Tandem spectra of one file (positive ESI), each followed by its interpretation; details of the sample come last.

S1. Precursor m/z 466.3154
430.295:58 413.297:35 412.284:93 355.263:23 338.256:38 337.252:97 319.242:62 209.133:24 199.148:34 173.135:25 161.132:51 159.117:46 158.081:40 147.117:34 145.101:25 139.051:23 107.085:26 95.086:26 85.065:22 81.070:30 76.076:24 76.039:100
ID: Tentative: glycocholic acid (C26H43NO6, [M+H]+), CC(CCC(O)=NCC(=O)O)C1CCC2C3C(O)CC4CC(O)CCC4(C)C3CC(O)C12C, or a close isomer. Ambiguous: glycohyocholic acid (CC(CCC(=O)NCC(=O)O)C1CCC2C3C(O)C(O)C4CC(O)CCC4(C)C3CCC12C) fits too. It comes off at 3.5 min.
Fragment ions: 430.295 = C26H40NO4+ (2 H2O lost); 412.284 = C26H38NO3+ (3 H2O lost); 355.263 = C24H35O2+; 337.252 = C24H33O+; 319.242 = C24H31+; 209.133 = C16H17+; 199.148 = C15H19+; 161.132 = C12H17+; 159.117 = C12H15+; 158.081 = C7H12NO3+; 147.117 = C11H15+; 145.101 = C11H13+; 107.085 = C8H11+; 95.086 = C7H11+; 85.065 = C5H9O+; 81.070 = C6H9+; 76.039 = C2H6NO2+

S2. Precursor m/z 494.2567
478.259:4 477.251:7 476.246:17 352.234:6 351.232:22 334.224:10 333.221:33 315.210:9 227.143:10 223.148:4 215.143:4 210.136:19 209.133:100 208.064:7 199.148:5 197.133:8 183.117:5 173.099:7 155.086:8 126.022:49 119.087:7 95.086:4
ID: Level 3: related to the [M+H]+ ion of a known compound, CC(CCC(=O)NCCS(=O)(=O)O)C1CCC2C3C=CC4CC(=O)CCC4(C)C3CC(O)C12C, with -H2 (-2.0157 Da). Ion C26H40NO6S+, neutral C26H39NO6S. The formula is firmer than the structure. It comes off at 3.6 min.
Fragment ions: 476.246 = C26H38NO5S+ (H2O lost); 351.232 = C24H31O2+; 333.221 = C24H29O+; 315.210 = C24H27+; 227.143 = C16H19O+; 223.148 = C17H19+; 215.143 = C15H19O+; 209.133 = C16H17+; 208.064 = C7H14NO4S+; 199.148 = C15H19+; 197.133 = C15H17+; 183.117 = C14H15+; 173.099 = C9H17OS+; 155.086 = C12H11+; 126.022 = C2H8NO3S+; 95.086 = C7H11+

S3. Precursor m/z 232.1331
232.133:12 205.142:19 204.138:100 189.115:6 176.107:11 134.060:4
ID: The ion is C14H18NO2+. Confidence 1.00. It comes off at 3.7 min.
Fragment ions: 232.133 = precursor; 204.138 = C13H18NO+ (CO lost); 176.107 = C11H14NO+ (C3H4O lost); 134.060 = C8H8NO+ (C6H10O lost)

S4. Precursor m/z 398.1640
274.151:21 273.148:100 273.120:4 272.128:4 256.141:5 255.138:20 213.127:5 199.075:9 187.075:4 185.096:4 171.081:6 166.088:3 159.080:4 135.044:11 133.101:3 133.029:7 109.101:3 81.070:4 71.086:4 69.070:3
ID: The ion is C19H28NO6S+. Confidence 0.91. It comes off at 3.6 min.
Fragment ions: 273.148 = C17H21O3+; 255.138 = C17H19O2+; 213.127 = C15H17O+; 199.075 = C13H11O2+; 187.075 = C12H11O2+; 171.081 = C12H11O+; 159.080 = C11H11O+; 135.044 = C8H7O2+; 133.029 = C8H5O2+; 81.070 = C6H9+; 71.086 = C5H11+

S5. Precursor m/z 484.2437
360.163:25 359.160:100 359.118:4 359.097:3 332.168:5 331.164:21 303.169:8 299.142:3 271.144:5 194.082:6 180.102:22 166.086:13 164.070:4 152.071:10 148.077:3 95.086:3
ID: C26H34N3O6+; most likely C26H33N3O6 as [M+H]+. No structure assigned. Class: Tetrapyrroles and derivatives. Confidence 0.93. It comes off at 3.7 min.
Fragment ions: 359.160 = C19H23N2O5+; 331.164 = C18H23N2O4+; 303.169 = C17H23N2O3+; 271.144 = C16H19N2O2+; 194.082 = C10H12NO3+; 180.102 = C10H14NO2+; 166.086 = C9H12NO2+; 152.071 = C8H10NO2+

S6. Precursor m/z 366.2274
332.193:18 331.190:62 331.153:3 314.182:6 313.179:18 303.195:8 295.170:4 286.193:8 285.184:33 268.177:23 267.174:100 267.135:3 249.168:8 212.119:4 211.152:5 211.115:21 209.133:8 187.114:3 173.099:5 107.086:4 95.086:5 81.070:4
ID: C20H32NO5+; most likely C20H28O5 as [M+NH4]+. No structure assigned. Class: Prenol lipids. Confidence 0.94. It comes off at 3.5 min.
Fragment ions: 331.190 = C20H27O4+ (H2O + NH3 lost); 313.179 = C20H25O3+ (2 H2O + NH3 lost); 303.195 = C19H27O3+ (CH5NO2 lost); 285.184 = C19H25O2+ (CH7NO3 lost); 267.174 = C19H23O+ (CH9NO4 lost); 107.086 = C8H11+; 95.086 = C7H11+

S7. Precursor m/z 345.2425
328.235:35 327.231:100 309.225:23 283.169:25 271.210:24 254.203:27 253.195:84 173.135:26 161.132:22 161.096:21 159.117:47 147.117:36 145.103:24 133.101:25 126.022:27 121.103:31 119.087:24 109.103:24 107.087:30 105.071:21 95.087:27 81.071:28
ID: The ion is C22H33O3+. Confidence 1.00. It comes off at 3.6 min.
Ranked candidates: Dinorhyocholic acid, CC(C(=O)O)C1CCC2C3C(O)C(O)C4CC(O)CCC4(C)C3CCC12C as [M+H-2H2O]+, p=0.17; CC1C(=O)OC2CC3C4CCC5CC6OC6CC5(C)C4CCC3(C)C21 as [M+H]+, p=0.09; CC1C(=O)OC2CC3C4CCC5CC(O)C(O)CC5(C)C4CCC3(C)C21 as [M+H-H2O]+, p=0.07; CC(C(=O)O)C1CCC2C3CC(=O)C45CC4CCC5(C)C3CCC12C as [M+H]+, p=0.04; CC1C(=O)OC2CC3C4CCC5CC(=O)CCC5(C)C4CCC3(C)C21 as [M+H]+, p=0.04; something else, p=0.59
Fragment ions: 327.231 = C22H31O2+ (H2O lost); 283.169 = C19H23O2+ (C3H10O lost); 254.203 = C19H26+•; 253.195 = C19H25+ (C3H8O3 lost); 161.132 = C12H17+; 161.096 = C11H13O+; 159.117 = C12H15+; 147.117 = C11H15+; 133.101 = C10H13+; 95.087 = C7H11+; 81.071 = C6H9+

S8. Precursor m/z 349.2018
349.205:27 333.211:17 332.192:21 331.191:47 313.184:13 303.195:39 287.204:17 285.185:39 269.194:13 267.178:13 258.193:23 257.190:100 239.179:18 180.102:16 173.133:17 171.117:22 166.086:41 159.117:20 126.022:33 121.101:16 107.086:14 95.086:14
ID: C20H29O5+; most likely C20H28O5 as [M+H]+. No structure assigned. Confidence 0.91. It comes off at 3.7 min.
Fragment ions: 349.205 = precursor; 331.191 = C20H27O4+ (H2O lost); 303.195 = C19H27O3+ (CH2O2 lost); 285.185 = C19H25O2+ (CH2O2 + H2O lost); 257.190 = C18H25O+ (C2H4O4 lost); 239.179 = C18H23+; 173.133 = C13H17+; 171.117 = C13H15+; 159.117 = C12H15+; 121.101 = C9H13+; 107.086 = C8H11+; 95.086 = C7H11+

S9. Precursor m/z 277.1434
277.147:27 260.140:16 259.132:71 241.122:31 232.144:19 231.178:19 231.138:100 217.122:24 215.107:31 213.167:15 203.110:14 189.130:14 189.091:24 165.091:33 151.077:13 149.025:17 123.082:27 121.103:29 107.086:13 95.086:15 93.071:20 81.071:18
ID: C16H21O4+; most likely C16H20O4 as [M+H]+. No structure assigned. Confidence 0.80. It comes off at 3.7 min.
Ranked candidates: CC1=C(C)C(=O)C(CCC2(C)CCC(=O)O2)=C(C)C1=O as [M+H]+, p=0.21; CC(=CCC1=C(C)C(=O)C(C)=C(C)C1=O)CCC(=O)O as [M+H]+, p=0.16; Tocopheronic acid, CC1=C(C)C(=O)C(CCC(C)(O)CCC(=O)O)=C(C)C1=O as [M+H-H2O]+, p=0.07; something else, p=0.56
Fragment ions: 260.140 = C16H20O3+•; 259.132 = C16H19O3+ (H2O lost); 241.122 = C16H17O2+ (2 H2O lost); 232.144 = C15H20O2+•; 231.138 = C15H19O2+ (CH2O2 lost); 217.122 = C14H17O2+ (C2H4O2 lost); 215.107 = C14H15O2+ (C2H6O2 lost); 189.091 = C12H13O2+ (C4H8O2 lost); 165.091 = C10H13O2+; 107.086 = C8H11+; 95.086 = C7H11+; 93.071 = C7H9+; 81.071 = C6H9+

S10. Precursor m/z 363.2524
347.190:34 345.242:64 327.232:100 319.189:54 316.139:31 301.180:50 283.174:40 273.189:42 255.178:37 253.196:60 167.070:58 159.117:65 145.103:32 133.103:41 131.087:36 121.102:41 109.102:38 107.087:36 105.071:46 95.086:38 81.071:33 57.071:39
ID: The ion is C22H35O4+. Class: Steroids and steroid derivatives. Confidence 0.99. It comes off at 3.7 min.
Fragment ions: 345.242 = C22H33O3+ (H2O lost); 327.232 = C22H31O2+ (2 H2O lost); 319.189 = C19H27O4+ (C3H8 lost); 301.180 = C19H25O3+ (C3H10O lost); 253.196 = C19H25+; 167.070 = C9H11O3+; 159.117 = C12H15+; 109.102 = C8H13+; 107.087 = C8H11+; 105.071 = C8H9+; 95.086 = C7H11+; 81.071 = C6H9+; 57.071 = C4H9+

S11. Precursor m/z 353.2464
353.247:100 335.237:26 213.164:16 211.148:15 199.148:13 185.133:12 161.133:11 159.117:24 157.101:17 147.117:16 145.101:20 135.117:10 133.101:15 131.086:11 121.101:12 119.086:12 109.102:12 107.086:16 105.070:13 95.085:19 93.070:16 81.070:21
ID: The ion is C24H33O2+. May be an in-source fragment. Confidence 0.99. It comes off at 3.7 min.
Fragment ions: 353.247 = precursor; 335.237 = C24H31O+ (H2O lost); 213.164 = C16H21+; 211.148 = C16H19+; 199.148 = C15H19+; 185.133 = C14H17+; 161.133 = C12H17+; 159.117 = C12H15+; 157.101 = C12H13+; 147.117 = C11H15+; 145.101 = C11H13+; 135.117 = C10H15+; 133.101 = C10H13+; 131.086 = C10H11+; 121.101 = C9H13+; 119.086 = C9H11+; 107.086 = C8H11+; 105.070 = C8H9+; 95.085 = C7H11+; 93.070 = C7H9+; 81.070 = C6H9+

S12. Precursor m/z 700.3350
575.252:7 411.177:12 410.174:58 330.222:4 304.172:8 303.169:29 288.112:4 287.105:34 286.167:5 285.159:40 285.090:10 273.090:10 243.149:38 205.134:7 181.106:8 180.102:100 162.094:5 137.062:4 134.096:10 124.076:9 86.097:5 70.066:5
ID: C35H50N5O8S+; most likely C35H49N5O8S as [M+H]+. No structure assigned. Class: Tetrapyrroles and derivatives. Confidence 0.93. It comes off at 3.7 min.
Ranked candidates for C35H49N5O8S [M+H]+: CCC1=C(C)C(Cc2[nH]c(Cc3[nH]c(CC4NC(=O)C(C)=C4CC)c(C)c3CCC(=O)O)c(CCC(=O)NCCS(=O)(=O)O)c2C)NC1=O (in silico), p=0.06; CCC1=C(C)C(Cc2[nH]c(Cc3[nH]c(CC4NC(=O)C(C)=C4CC)c(C)c3CCC(=O)NCCS(=O)(=O)O)c(CCC(=O)O)c2C)NC1=O (in silico), p=0.05; something else, p=0.89
Fragment ions: 575.252 = C28H39N4O7S+; 410.174 = C19H28N3O5S+; 303.169 = C17H23N2O3+; 243.149 = C15H19N2O+; 205.134 = C12H17N2O+; 180.102 = C10H14NO2+; 162.094 = C7H16NOS+; 134.096 = C9H12N+; 124.076 = C7H10NO+; 86.097 = C5H12N+; 70.066 = C4H8N+

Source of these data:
Organism or sample type: Mus musculus
Instrument: Q-Exactive
Preparation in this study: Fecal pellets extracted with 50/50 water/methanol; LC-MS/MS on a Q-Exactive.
Run details: latitude and longitude as deposited: 32.84 N, 117.26 W; genotype: LDLR knockout; treatment: room air control; time: collection 15; medium: high-fat diet; extract: 50/50 water/methanol; material: feces; dose: 8 weeks; cage: 3; setting: On counter
Project: Mouse Fecal Metabolites
